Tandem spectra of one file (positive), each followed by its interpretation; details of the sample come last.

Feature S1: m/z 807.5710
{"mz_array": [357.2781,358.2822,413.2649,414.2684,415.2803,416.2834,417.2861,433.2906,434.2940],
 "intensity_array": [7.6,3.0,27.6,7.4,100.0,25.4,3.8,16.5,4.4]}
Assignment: The ion is C48H80NaO8+. Likely class: Steroids and steroid derivatives. Elutes at 402 s.

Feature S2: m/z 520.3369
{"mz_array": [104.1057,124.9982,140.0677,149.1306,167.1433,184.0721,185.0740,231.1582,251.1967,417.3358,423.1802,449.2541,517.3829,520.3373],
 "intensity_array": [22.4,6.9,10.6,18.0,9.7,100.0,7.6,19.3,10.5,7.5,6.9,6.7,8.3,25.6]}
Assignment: Assigned ions: 231.1582 C12H23O4+, 184.0721 C5H15NO4P+, 167.1433 C11H19O+, 104.1057 C5H14NO+. lysophosphatidylcholine; LPC 18:2; C26H50NO7P; [M+H]+. Elutes at 414 s.

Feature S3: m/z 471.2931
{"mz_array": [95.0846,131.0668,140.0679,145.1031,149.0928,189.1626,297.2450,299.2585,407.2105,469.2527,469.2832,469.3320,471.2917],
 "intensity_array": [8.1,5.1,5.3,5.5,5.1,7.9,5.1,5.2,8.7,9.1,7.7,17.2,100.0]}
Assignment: Not annotated. Elutes at 425 s.

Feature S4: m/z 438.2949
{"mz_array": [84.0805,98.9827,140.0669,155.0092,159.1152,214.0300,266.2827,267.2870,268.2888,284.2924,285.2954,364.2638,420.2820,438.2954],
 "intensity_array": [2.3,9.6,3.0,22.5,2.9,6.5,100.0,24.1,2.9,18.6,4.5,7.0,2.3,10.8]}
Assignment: Assigned ions: 284.2924 C18H38NO+, 266.2827 C18H36N+, 155.0092 C3H8O5P+. Ion C21H45NO6P+, likely [M+H]+ of C21H44NO6P; structure open. Likely class: Glycerophospholipids. Elutes at 432 s.

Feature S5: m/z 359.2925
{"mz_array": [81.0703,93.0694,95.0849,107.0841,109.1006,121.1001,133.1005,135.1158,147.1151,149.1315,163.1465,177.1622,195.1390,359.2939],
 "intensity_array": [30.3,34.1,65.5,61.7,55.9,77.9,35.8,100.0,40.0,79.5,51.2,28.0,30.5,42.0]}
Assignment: Main product ions: 149.1315 C11H17+, 135.1158 C10H15+, 121.1001 C9H13+, 109.1006 C8H13+, 107.0841 C8H11+, 95.0849 C7H11+. The ion is C24H39O2+. Likely class: Steroids and steroid derivatives. Elutes at 451 s.

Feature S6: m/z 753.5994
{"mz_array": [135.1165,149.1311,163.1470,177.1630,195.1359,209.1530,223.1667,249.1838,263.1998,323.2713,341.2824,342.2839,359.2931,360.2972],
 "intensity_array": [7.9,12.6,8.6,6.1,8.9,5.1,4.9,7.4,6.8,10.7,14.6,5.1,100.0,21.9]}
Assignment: Assigned ions: 359.2931 C24H39O2+, 341.2824 C24H37O+, 323.2713 C24H35+, 195.1359 C12H19O2+, 163.1470 C12H19+, 149.1311 C11H17+. The ion is C48H81O6+. Likely class: Steroids and steroid derivatives. Elutes at 451 s.

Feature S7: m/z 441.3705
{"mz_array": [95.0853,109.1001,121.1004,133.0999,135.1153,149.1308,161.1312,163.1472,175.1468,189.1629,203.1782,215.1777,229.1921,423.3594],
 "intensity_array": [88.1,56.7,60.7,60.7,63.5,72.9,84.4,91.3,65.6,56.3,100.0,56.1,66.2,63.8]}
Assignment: Soyaspongenol C, C30H48O2, [M+H]+, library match (level 2). SMILES CC1(C)C=CC2(C)CCC3(C)C(=CCC4C5(C)CCC(O)C(C)(CO)C5CCC43C)C2C1. (Lipids and lipid-like molecules / Prenol lipids). Elutes at 468 s.

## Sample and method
Organism or sample type: Rattus norvegicus
MS platform: impact
Study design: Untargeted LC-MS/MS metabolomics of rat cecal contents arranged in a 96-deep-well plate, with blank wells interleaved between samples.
Run details: material: cecal content; method: C18 reversed-phase UHPLC, positive mode, Bruker maXis Impact
